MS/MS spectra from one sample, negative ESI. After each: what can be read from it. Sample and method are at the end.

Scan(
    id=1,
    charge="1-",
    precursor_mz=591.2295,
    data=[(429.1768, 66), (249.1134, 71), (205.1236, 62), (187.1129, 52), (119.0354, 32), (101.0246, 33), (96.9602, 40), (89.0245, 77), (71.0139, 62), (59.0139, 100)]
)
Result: Composition C26H39O15-; not identified further. Estimated probability 0.99. Energy setting: 27.5.
Fragment ions: 59.0139 C2H3O2- | 71.0139 C3H3O2- | 89.0245 C3H5O3- | 101.0246 C4H5O3- | 119.0354 C4H7O4- | 187.1129 C13H15O- | 205.1236 C13H17O2- | 249.1134 C14H17O4- | 429.1768 C20H29O10-

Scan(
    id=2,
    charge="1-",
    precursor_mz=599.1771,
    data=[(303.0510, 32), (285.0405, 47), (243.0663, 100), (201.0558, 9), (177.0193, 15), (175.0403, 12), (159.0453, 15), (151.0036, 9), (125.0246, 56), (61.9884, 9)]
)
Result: Tentative composition C30H31O13-. Estimated probability 0.87. Energy setting: 27.5.
Fragment ions: 125.0246 C6H5O3- | 159.0453 C10H7O2- | 175.0403 C10H7O3- | 177.0193 C9H5O4- | 201.0558 C12H9O3- | 243.0663 C14H11O4- | 285.0405 C15H9O6- | 303.0510 C15H11O7-

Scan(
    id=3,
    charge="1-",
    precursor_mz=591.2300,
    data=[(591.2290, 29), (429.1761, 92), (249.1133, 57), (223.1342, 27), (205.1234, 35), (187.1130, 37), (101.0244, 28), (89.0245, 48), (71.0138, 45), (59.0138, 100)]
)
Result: Composition C26H39O15-; not identified further. Estimated probability 0.99. Energy setting: 27.5.
Fragment ions: 59.0138 C2H3O2- | 71.0138 C3H3O2- | 89.0245 C3H5O3- | 101.0244 C4H5O3- | 187.1130 C13H15O- | 205.1234 C13H17O2- | 223.1342 C13H19O3- | 249.1133 C14H17O4- | 429.1761 C20H29O10- | 591.2290 C26H39O15- (precursor)

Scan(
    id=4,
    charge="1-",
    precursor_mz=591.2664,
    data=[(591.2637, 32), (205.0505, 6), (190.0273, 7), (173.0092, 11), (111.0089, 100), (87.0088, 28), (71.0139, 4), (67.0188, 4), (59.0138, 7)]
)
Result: Composition C27H43O14-; not identified further. Estimated probability 0.98. Energy setting: 27.5.
Fragment ions: 59.0138 C2H3O2- | 67.0188 C4H3O- | 71.0139 C3H3O2- | 87.0088 C3H3O3- | 111.0089 C5H3O3- | 173.0092 C6H5O6- | 205.0505 C11H9O4- | 591.2637 C27H43O14- (precursor)

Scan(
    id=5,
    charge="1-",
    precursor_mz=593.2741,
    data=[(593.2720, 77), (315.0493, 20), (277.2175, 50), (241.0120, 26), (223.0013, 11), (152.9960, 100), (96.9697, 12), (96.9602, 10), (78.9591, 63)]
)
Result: Level 3: LPI 18:3 | C27H47O12P | [M-H]-. Double-bond position and branching are not determined. Energy setting: 27.5.
Fragment ions: 78.9591 O3P- | 96.9697 H2O4P- | 152.9960 C3H6O5P- | 223.0013 C6H8O7P- | 241.0120 C6H10O8P- | 277.2175 C18H29O2- | 315.0493 C9H16O10P- | 593.2720 C27H46O12P- (precursor)

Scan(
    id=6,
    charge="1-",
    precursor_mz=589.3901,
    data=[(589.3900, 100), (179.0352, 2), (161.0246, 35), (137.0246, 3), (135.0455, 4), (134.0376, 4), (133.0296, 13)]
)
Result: Likely formula C38H54O5 ([M-H]-, ion C38H53O5-). Estimated probability 0.99. Energy setting: 27.5.
Fragment ions: 133.0296 C8H5O2- | 134.0376 C8H6O2-• | 135.0455 C8H7O2- | 137.0246 C7H5O3- | 161.0246 C9H5O3- | 179.0352 C9H7O4- | 589.3900 C38H53O5- (precursor)

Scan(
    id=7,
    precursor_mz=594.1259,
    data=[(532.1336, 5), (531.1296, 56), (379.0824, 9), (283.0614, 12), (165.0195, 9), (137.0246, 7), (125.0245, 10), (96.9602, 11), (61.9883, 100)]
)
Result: Unassigned. Energy setting: 27.5.

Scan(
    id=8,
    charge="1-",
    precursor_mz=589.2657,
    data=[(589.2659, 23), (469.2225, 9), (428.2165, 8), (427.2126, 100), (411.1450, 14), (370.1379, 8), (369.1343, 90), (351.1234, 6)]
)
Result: Likely formula C31H42O11 ([M-H]-, ion C31H41O11-). Estimated probability 0.98. Energy setting: 27.5.
Fragment ions: 351.1234 C21H19O5- | 369.1343 C21H21O6- | 411.1450 C23H23O7- | 427.2126 C25H31O6- | 469.2225 C27H33O7- | 589.2659 C31H41O11- (precursor)

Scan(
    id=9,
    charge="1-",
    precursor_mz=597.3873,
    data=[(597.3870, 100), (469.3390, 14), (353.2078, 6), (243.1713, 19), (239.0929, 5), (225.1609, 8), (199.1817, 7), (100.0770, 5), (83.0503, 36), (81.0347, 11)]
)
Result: Likely formula C30H54N4O8 ([M-H]-, ion C30H53N4O8-). Estimated probability 0.97. Energy setting: 27.5.
Fragment ions: 81.0347 C5H5O- | 83.0503 C5H7O- | 100.0770 C5H10NO- | 199.1817 C11H23N2O- | 225.1609 C12H21N2O2- | 239.0929 C12H15O5- | 243.1713 C12H23N2O3- | 353.2078 C18H29N2O5- | 469.3390 C24H45N4O5- | 597.3870 C30H53N4O8- (precursor)
Ranked candidates for C30H54N4O8 [M-H]-: O=C(O)CCCCC(=O)NCCCCCCNC(=O)CCCCC(=O)NCCCCCCNC(=O)CCCCC(=O)O (in silico) (16%) | O=C(O)CCCCCNC(=O)CCCCCNC(=O)CCCCCNC(=O)CCCCCNC(=O)CCCCC(=O)O (7%) | other (77%)

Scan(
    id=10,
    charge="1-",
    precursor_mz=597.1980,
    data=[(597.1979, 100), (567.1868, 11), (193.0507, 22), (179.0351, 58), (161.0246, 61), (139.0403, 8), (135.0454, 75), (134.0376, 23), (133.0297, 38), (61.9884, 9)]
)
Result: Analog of 4-(acetyloxy)-2,3-bis[(4-hydroxy-3-methoxyphenyl)methyl]butyl (2E)-3-(3,4-dihydroxyphenyl)prop-2-enoate (COc1cc(CC(COC(C)=O)C(COC(=O)C=Cc2ccc(O)c(O)c2)Cc2ccc(O)c(OC)c2)ccc1O); mass difference +31.9898, +O2. Ion C31H33O12-, neutral C31H34O12. Treat the relationship as a lead only. Energy setting: 27.5.
Fragment ions: 133.0297 C8H5O2- | 134.0376 C8H6O2-• | 135.0454 C8H7O2- | 139.0403 C7H7O3- | 161.0246 C9H5O3- | 179.0351 C9H7O4- | 193.0507 C10H9O4- | 597.1979 C31H33O12- (precursor)

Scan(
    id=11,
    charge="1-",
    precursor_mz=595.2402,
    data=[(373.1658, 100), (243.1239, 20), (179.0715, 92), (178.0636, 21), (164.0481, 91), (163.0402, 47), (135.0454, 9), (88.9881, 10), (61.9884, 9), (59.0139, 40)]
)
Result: Likely formula C27H36O11 ([M+CH3COO]-, ion C29H39O13-). Estimated probability 0.92. Energy setting: 27.5.
Fragment ions: 59.0139 C2H3O2- | 88.9881 C2HO4- | 135.0454 C8H7O2- | 163.0402 C9H7O3- | 164.0481 C9H8O3-• | 178.0636 C10H10O3-• | 179.0715 C10H11O3- | 243.1239 C12H19O5- | 373.1658 C21H25O6-

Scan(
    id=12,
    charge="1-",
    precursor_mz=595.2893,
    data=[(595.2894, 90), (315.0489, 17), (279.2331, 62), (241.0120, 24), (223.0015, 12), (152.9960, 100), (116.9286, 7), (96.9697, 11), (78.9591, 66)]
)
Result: [M-H]- of LPI 18:2, C27H49O12P (rule-based lipid annotation). Energy setting: 27.5.
Fragment ions: 78.9591 O3P- | 96.9697 H2O4P- | 152.9960 C3H6O5P- | 223.0015 C6H8O7P- | 241.0120 C6H10O8P- | 279.2331 C18H31O2- | 315.0489 C9H16O10P- | 595.2894 C27H48O12P- (precursor)

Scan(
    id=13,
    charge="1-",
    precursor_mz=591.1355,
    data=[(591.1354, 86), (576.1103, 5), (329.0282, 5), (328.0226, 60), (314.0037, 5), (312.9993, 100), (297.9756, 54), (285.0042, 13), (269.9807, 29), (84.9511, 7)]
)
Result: Composition C27H27O15-; not identified further. Estimated probability 0.92. Energy setting: 27.5.

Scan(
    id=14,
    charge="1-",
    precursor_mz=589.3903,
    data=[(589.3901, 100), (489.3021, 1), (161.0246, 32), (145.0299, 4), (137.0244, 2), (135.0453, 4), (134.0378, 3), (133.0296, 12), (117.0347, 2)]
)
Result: Likely formula C38H54O5 ([M-H]-, ion C38H53O5-). Class: Prenol lipids. Estimated probability 0.98. Energy setting: 27.5.
Fragment ions: 117.0347 C8H5O- | 133.0296 C8H5O2- | 135.0453 C8H7O2- | 137.0244 C7H5O3- | 145.0299 C9H5O2- | 161.0246 C9H5O3- | 489.3021 C32H41O4- | 589.3901 C38H53O5- (precursor)

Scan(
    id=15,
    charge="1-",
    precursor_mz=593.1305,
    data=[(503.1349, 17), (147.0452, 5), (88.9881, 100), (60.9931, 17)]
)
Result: C30H25O13- fits the precursor and fragments; [M-H]- of C30H26O13. Structure not assigned. Energy setting: 27.5.
Fragment ions: 60.9931 CHO3- | 88.9881 C2HO4- | 147.0452 C9H7O2- | 503.1349 C28H23O9- (loss of C2H2O4)

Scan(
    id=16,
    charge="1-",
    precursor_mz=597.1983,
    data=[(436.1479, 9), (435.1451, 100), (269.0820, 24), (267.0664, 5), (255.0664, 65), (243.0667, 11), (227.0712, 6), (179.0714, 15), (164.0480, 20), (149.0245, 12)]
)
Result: Likely formula C31H34O12 ([M-H]-, ion C31H33O12-). Estimated probability 0.73. Energy setting: 27.5.
Fragment ions: 149.0245 C8H5O3- | 164.0480 C9H8O3-• | 179.0714 C10H11O3- | 227.0712 C14H11O3- | 243.0667 C14H11O4- | 255.0664 C15H11O4- | 267.0664 C16H11O4- | 269.0820 C16H13O4- | 435.1451 C25H23O7-

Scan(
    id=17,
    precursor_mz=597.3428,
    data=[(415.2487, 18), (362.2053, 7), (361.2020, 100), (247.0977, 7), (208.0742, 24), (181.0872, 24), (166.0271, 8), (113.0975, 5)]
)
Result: No annotation. Energy setting: 27.5.

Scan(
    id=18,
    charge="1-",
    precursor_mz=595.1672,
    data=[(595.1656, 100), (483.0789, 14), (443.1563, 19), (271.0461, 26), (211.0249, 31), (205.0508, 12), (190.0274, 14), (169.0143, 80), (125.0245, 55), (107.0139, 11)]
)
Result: Likely formula C27H32O15 ([M-H]-, ion C27H31O15-). Estimated probability 0.98. Energy setting: 27.5.
Fragment ions: 125.0245 C6H5O3- | 169.0143 C7H5O5- | 190.0274 C10H6O4-• | 205.0508 C11H9O4- | 211.0249 C9H7O6- | 271.0461 C11H11O8- | 443.1563 C20H27O11- | 483.0789 C20H19O14- | 595.1656 C27H31O15- (precursor)

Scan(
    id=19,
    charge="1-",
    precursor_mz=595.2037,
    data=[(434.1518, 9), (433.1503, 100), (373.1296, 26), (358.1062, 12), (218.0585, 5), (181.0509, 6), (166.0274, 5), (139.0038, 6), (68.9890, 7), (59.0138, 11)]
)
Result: Likely formula C28H36O14 ([M-H]-, ion C28H35O14-). Estimated probability 0.96. Energy setting: 27.5.
Fragment ions: 59.0138 C2H3O2- | 181.0509 C9H9O4- | 358.1062 C19H18O7-• | 373.1296 C20H21O7- | 433.1503 C22H25O9-
Ranked candidates for C28H36O14 [M-H]-: COc1cc(C2OC(OC3OC(CO)C(O)C(O)C3O)C3C(c4cc(OC)c(O)c(OC)c4)OCC23)cc(OC)c1O (in silico) (6%) | COc1cc(C(=O)C2COC(c3cc(OC)c(O)c(OC)c3)C2COC2OC(CO)C(O)C(O)C2O)cc(OC)c1O (5%) | other (89%)

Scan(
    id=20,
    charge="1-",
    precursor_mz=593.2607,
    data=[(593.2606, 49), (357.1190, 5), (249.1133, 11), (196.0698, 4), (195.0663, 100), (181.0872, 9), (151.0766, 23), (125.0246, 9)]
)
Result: Likely formula C30H42O12 ([M-H]-, ion C30H41O12-). Estimated probability 0.96. Energy setting: 27.5.
Fragment ions: 125.0246 C6H5O3- | 151.0766 C9H11O2- | 181.0872 C10H13O3- | 195.0663 C10H11O4- | 249.1133 C14H17O4- | 357.1190 C16H21O9- | 593.2606 C30H41O12- (precursor)

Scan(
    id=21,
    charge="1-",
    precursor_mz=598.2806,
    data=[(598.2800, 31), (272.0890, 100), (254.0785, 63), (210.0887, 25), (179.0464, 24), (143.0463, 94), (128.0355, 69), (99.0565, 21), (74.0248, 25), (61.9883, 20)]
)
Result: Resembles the [M-H]- spectrum of 14,15-LTC4 (LMFA03020031) (CCCCCC(O)C(C=CC=CC=CCC=CCCCC(=O)O)SCC(N=C(O)CCC(N)C(=O)O)C(O)=NCC(=O)O, m/z 624.2960); the precursor differs by -C2H2. So [M-H]- of C28H45N3O9S. Likely change: C2H2 fewer. The formula is firmer than the structure. Energy setting: 27.5.
Fragment ions: 74.0248 C2H4NO2- | 99.0565 C4H7N2O- | 128.0355 C5H6NO3- | 143.0463 C5H7N2O3- | 179.0464 C8H7N2O3- | 210.0887 C9H12N3O3- | 254.0785 C10H12N3O5- | 272.0890 C10H14N3O6- | 598.2800 C28H44N3O9S- (precursor)

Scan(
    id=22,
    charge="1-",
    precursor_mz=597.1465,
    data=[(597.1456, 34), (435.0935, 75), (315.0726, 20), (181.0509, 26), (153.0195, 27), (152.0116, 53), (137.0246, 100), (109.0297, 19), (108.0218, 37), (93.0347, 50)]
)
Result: Likely formula C26H30O16 ([M-H]-, ion C26H29O16-). Estimated probability 0.96. Energy setting: 27.5.
Fragment ions: 93.0347 C6H5O- | 108.0218 C6H4O2-• | 109.0297 C6H5O2- | 137.0246 C7H5O3- | 152.0116 C7H4O4-• | 153.0195 C7H5O4- | 181.0509 C9H9O4- | 315.0726 C13H15O9- | 435.0935 C20H19O11- | 597.1456 C26H29O16- (precursor)

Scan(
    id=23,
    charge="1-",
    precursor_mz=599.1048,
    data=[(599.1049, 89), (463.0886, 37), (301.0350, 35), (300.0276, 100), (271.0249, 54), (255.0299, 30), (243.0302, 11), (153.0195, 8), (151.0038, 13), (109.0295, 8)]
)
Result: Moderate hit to 2''-O-Galloylquercitrin, CC1OC(Oc2c(-c3ccc(O)c(O)c3)oc3cc(O)cc(O)c3c2=O)C(OC(=O)c2cc(O)c(O)c(O)c2)C(O)C1O; C28H24O15 as [M-H]-. The formula is firmer than the structure. Ambiguous: 3''-Galloylquercitrin (CC1OC(Oc2c(-c3ccc(O)c(O)c3)oc3cc(O)cc(O)c3c2=O)C(O)C(OC(=O)c2cc(O)c(O)c(O)c2)C1O) fits too. Energy setting: 27.5.
Fragment ions: 109.0295 C6H5O2- | 243.0302 C13H7O5- | 300.0276 C15H8O7-• | 301.0350 C15H9O7- | 599.1049 C28H23O15- (precursor)

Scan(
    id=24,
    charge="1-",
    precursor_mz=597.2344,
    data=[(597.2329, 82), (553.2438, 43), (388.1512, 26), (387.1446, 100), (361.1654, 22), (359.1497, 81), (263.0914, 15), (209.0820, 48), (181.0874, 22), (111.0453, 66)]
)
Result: Tentative composition C32H37O11-. Estimated probability 0.58. Energy setting: 27.5.
Fragment ions: 111.0453 C6H7O2- | 181.0874 C10H13O3- | 209.0820 C11H13O4- | 359.1497 C20H23O6- | 361.1654 C20H25O6- | 387.1446 C21H23O7- | 553.2438 C31H37O9- (loss of CO2) | 597.2329 C32H37O11- (precursor)

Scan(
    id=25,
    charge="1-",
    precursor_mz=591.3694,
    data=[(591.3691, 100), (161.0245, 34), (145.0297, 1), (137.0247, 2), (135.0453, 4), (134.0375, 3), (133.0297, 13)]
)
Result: Likely formula C37H52O6 ([M-H]-, ion C37H51O6-). Class: Steroids and steroid derivatives. Estimated probability 0.99. Energy setting: 27.5.
Fragment ions: 133.0297 C8H5O2- | 135.0453 C8H7O2- | 137.0247 C7H5O3- | 145.0297 C9H5O2- | 161.0245 C9H5O3- | 591.3691 C37H51O6- (precursor)

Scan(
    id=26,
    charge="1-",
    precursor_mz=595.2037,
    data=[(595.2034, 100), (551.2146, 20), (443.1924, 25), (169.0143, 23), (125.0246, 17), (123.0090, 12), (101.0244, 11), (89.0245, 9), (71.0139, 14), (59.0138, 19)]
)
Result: Composition C28H35O14-; not identified further. Estimated probability 0.99. Energy setting: 27.5.
Fragment ions: 59.0138 C2H3O2- | 71.0139 C3H3O2- | 89.0245 C3H5O3- | 101.0244 C4H5O3- | 125.0246 C6H5O3- | 169.0143 C7H5O5- | 443.1924 C21H31O10- | 551.2146 C27H35O12- (loss of CO2) | 595.2034 C28H35O14- (precursor)

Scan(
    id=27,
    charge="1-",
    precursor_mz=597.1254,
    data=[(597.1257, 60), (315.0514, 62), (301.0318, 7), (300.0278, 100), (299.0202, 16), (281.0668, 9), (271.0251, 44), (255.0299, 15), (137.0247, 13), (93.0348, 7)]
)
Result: Likely formula C29H26O14 ([M-H]-, ion C29H25O14-). Estimated probability 0.99. Energy setting: 27.5.
Fragment ions: 93.0348 C6H5O- | 137.0247 C7H5O3- | 281.0668 C13H13O7- | 300.0278 C15H8O7-• | 315.0514 C16H11O7- | 597.1257 C29H25O14- (precursor)
Ranked candidates for C29H26O14 [M-H]-: COc1cc(-c2oc3cc(O)cc(O)c3c(=O)c2OC2OC(COC(=O)c3ccc(O)cc3)C(O)C(O)C2O)ccc1O (in silico) (7%) | COc1ccc(-c2oc3cc(O)cc(O)c3c(=O)c2OC2OC(COC(=O)c3ccc(O)cc3)C(O)C(O)C2O)cc1O (in silico) (4%) | other (89%)

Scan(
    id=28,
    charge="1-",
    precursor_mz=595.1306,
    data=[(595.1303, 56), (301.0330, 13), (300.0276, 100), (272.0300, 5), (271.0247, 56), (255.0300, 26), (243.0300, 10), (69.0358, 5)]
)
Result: Likely formula C26H28O16 ([M-H]-, ion C26H27O16-). Estimated probability 0.99. Energy setting: 27.5.
Fragment ions: 243.0300 C13H7O5- | 300.0276 C15H8O7-• | 595.1303 C26H27O16- (precursor)
Ranked candidates for C26H28O16 [M-H]-: Quercetin 3-sambubioside, O=c1c(OC2OC(CO)C(O)C(O)C2OC2OCC(O)C(O)C2O)c(-c2ccc(O)c(O)c2)oc2cc(O)cc(O)c12 (20%) | O=c1c(OC2OC(CO)C(O)C(O)C2OC2OC(CO)C(O)C2O)c(-c2ccc(O)c(O)c2)oc2cc(O)cc(O)c12 (10%) | O=c1c(OC2OC(CO)C(O)C2OC2OC(CO)C(O)C(O)C2O)c(-c2ccc(O)c(O)c2)oc2cc(O)cc(O)c12 (4%) | other (66%)

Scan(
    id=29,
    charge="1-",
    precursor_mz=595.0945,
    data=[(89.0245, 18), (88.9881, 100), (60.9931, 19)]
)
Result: Level 4: C25H24O17 | [M-H]-. Energy setting: 27.5.
Fragment ions: 60.9931 CHO3- | 88.9881 C2HO4- | 89.0245 C3H5O3-

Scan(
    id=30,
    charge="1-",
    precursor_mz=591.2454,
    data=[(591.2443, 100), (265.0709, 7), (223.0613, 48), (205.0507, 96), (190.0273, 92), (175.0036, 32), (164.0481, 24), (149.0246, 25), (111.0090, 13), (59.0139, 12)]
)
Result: Likely formula C30H40O12 ([M-H]-, ion C30H39O12-). Estimated probability 0.98. Energy setting: 27.5.
Fragment ions: 59.0139 C2H3O2- | 111.0090 C5H3O3- | 149.0246 C8H5O3- | 164.0481 C9H8O3-• | 190.0273 C10H6O4-• | 205.0507 C11H9O4- | 223.0613 C11H11O5- | 591.2443 C30H39O12- (precursor)

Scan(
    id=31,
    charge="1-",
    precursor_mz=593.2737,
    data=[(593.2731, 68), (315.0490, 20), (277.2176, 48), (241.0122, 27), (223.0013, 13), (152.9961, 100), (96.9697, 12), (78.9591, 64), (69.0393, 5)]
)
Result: LPI 18:3, C27H47O12P, [M-H]-; lysophosphatidylinositol by its class-specific fragments. Energy setting: 27.5.
Fragment ions: 78.9591 O3P- | 96.9697 H2O4P- | 152.9961 C3H6O5P- | 223.0013 C6H8O7P- | 241.0122 C6H10O8P- | 277.2176 C18H29O2- | 315.0490 C9H16O10P- | 593.2731 C27H46O12P- (precursor)

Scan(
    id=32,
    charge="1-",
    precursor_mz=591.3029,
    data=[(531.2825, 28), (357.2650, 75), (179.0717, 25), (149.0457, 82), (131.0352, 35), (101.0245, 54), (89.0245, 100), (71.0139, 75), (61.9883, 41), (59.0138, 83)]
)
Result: Composition C28H47O13-; not identified further. Estimated probability 0.99. Energy setting: 27.5.
Fragment ions: 59.0138 C2H3O2- | 71.0139 C3H3O2- | 89.0245 C3H5O3- | 101.0245 C4H5O3- | 131.0352 C5H7O4- | 149.0457 C5H9O5- | 179.0717 C10H11O3- | 357.2650 C20H37O5- | 531.2825 C26H43O11- (loss of C2H4O2)

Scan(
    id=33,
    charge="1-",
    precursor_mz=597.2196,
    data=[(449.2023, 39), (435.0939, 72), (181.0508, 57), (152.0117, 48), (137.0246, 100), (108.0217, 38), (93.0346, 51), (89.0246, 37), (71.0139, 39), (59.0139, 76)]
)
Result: Composition C28H37O14-; not identified further. Estimated probability 0.91. Energy setting: 27.5.
Fragment ions: 59.0139 C2H3O2- | 71.0139 C3H3O2- | 89.0246 C3H5O3- | 93.0346 C6H5O- | 108.0217 C6H4O2-• | 137.0246 C7H5O3- | 152.0117 C7H4O4-• | 181.0508 C9H9O4- | 435.0939 C20H19O11- | 449.2023 C20H33O11-

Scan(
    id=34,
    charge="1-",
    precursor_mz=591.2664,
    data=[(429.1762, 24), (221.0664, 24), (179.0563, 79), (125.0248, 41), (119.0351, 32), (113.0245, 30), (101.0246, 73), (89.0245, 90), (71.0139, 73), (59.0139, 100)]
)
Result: Composition C27H43O14-; not identified further. Estimated probability 1.00. Energy setting: 27.5.
Fragment ions: 59.0139 C2H3O2- | 71.0139 C3H3O2- | 89.0245 C3H5O3- | 101.0246 C4H5O3- | 113.0245 C5H5O3- | 119.0351 C4H7O4- | 125.0248 C6H5O3- | 179.0563 C6H11O6- | 221.0664 C8H13O7- | 429.1762 C20H29O10-

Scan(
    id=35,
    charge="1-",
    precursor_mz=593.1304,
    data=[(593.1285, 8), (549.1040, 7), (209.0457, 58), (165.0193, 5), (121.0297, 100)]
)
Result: Likely formula C30H26O13 ([M-H]-, ion C30H25O13-). Estimated probability 0.93. Energy setting: 27.5.
Fragment ions: 121.0297 C7H5O2- | 165.0193 C8H5O4- | 209.0457 C10H9O5- | 549.1040 C28H21O12- (loss of C2H4O) | 593.1285 C30H25O13- (precursor)
Ranked candidates for C30H26O13 [M-H]-: O=C(O)c1ccc(C(=O)OCCOC(=O)c2ccc(C(=O)OCCOC(=O)c3ccc(C(=O)OCCO)cc3)cc2)cc1 (29%) | other (71%)

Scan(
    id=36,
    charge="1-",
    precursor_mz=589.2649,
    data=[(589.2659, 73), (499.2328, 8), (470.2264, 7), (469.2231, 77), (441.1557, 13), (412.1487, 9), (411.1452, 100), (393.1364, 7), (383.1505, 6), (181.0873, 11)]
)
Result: Likely formula C31H42O11 ([M-H]-, ion C31H41O11-). Estimated probability 0.94. Energy setting: 27.5.
Fragment ions: 181.0873 C10H13O3- | 383.1505 C22H23O6- | 411.1452 C23H23O7- | 441.1557 C24H25O8- | 469.2231 C27H33O7- | 499.2328 C28H35O8- (loss of C3H6O3) | 589.2659 C31H41O11- (precursor)

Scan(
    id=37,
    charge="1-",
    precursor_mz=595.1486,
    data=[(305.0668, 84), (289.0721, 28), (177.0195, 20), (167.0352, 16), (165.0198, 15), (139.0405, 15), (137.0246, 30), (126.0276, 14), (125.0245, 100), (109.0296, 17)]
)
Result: Composition C30H27O13-; not identified further. Estimated probability 0.98. Energy setting: 27.5.
Fragment ions: 109.0296 C6H5O2- | 125.0245 C6H5O3- | 137.0246 C7H5O3- | 139.0405 C7H7O3- | 165.0198 C8H5O4- | 167.0352 C8H7O4- | 177.0195 C9H5O4- | 289.0721 C15H13O6- | 305.0668 C15H13O7-

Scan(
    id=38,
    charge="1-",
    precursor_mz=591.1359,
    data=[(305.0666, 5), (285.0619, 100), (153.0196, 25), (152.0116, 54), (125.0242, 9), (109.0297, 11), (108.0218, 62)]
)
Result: Tentative composition C27H27O15-. Estimated probability 0.53. Energy setting: 27.5.
Fragment ions: 108.0218 C6H4O2-• | 109.0297 C6H5O2- | 125.0242 C6H5O3- | 152.0116 C7H4O4-• | 153.0196 C7H5O4- | 285.0619 C12H13O8- | 305.0666 C15H13O7-

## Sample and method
Organism listed for the study: Callistemon rigidus
Instrument: Q Exactive
Title: Reference metabolome of Callistemon rigidus, several tissues, redundant spectra removed
